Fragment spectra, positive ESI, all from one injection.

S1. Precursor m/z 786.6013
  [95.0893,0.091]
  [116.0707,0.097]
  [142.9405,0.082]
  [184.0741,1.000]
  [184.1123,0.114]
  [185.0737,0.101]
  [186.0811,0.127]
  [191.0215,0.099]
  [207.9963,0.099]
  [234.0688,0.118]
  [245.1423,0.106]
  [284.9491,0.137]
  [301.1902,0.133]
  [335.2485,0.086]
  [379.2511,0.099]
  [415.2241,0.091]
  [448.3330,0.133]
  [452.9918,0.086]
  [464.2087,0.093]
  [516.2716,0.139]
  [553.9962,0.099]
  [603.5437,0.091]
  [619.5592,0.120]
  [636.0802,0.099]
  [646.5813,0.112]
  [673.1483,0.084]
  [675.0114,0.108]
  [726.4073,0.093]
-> Lipid: PC 36:2 (C44H84NO8P, [M+H]+). RT = 7.3 min.
Peak formulas, by exact mass: 116.0707 = C5H10NO2+; 184.0741 = C5H15NO4P+; 184.1123 = C13H14N+; 245.1423 = C15H19NO2+•; 415.2241 = C21H36O6P+

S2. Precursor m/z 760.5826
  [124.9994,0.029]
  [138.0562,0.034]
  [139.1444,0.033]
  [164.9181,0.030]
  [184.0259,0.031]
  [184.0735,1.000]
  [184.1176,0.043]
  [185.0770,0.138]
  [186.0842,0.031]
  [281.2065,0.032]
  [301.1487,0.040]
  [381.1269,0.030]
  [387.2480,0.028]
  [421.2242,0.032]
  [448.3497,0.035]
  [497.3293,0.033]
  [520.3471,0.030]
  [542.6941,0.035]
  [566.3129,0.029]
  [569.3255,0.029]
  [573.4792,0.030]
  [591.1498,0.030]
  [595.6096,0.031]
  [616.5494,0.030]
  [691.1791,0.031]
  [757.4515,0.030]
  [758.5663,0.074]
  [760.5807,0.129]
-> PC 34:1, C42H82NO8P, [M+H]+; phosphatidylcholine by its class-specific fragments. Sum composition; the individual chains are not resolved. RT = 9.1 min.
Peak formulas, by exact mass: 184.0735 = C5H15NO4P+; 760.5807 = C42H83NO8P+ precursor

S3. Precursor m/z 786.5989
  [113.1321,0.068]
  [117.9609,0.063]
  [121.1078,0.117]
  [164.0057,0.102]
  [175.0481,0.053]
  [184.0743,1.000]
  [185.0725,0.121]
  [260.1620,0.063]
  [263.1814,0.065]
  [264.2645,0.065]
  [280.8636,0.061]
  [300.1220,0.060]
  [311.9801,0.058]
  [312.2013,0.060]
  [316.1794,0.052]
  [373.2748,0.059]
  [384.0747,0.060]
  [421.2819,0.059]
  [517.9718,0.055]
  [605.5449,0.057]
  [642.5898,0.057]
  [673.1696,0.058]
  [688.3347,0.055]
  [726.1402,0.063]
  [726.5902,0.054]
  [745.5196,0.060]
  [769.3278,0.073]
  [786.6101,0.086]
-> Level 3: PC 36:2 | C44H84NO8P | [M+H]+. RT = 8.2 min.
Peak formulas, by exact mass: 113.1321 = C8H17+; 184.0743 = C5H15NO4P+; 373.2748 = C24H37O3+; 786.6101 = C44H85NO8P+ precursor

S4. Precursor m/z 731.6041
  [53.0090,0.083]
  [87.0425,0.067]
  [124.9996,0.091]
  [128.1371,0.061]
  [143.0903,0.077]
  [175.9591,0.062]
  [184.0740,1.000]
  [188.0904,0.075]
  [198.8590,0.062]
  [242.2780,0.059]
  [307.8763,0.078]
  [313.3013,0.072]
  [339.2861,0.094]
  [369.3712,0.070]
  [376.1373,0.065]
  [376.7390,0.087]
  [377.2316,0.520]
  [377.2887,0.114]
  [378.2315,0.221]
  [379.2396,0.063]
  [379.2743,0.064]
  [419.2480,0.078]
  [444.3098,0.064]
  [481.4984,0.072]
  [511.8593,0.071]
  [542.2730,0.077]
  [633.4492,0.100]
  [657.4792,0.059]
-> Level 3: SM 36:1;O2 | C41H83N2O6P | [M+H]+. RT = 8.1 min.
Peak formulas, by exact mass: 124.9996 = C2H6O4P+; 184.0740 = C5H15NO4P+; 369.3712 = C24H49O2+; 481.4984 = C32H65O2+

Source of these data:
Organism: Mus musculus
MS platform: maXis
Study design: Metabolomes of organs from germ-free and specific pathogen free female mice were profiled to see how the microbiota shapes the chemistry of many body sites. Tissues were extracted with ethanol-water or methanol-water, with blanks and pooled mixes included.
Preparation in this study: Tissue and swab extracts in ethanol-water (9:1) or methanol-water (1:1) with sulfa drug internal standards; reverse phase C18 LC-MS, ESI positive, maXis impact HD QTOF.
Extract: methanol-water (1:1)
Method: extraction methanol-water (1:1); C18 positive ESI
Health: healthy
Genotype: germ free
Sex: female
Dataset: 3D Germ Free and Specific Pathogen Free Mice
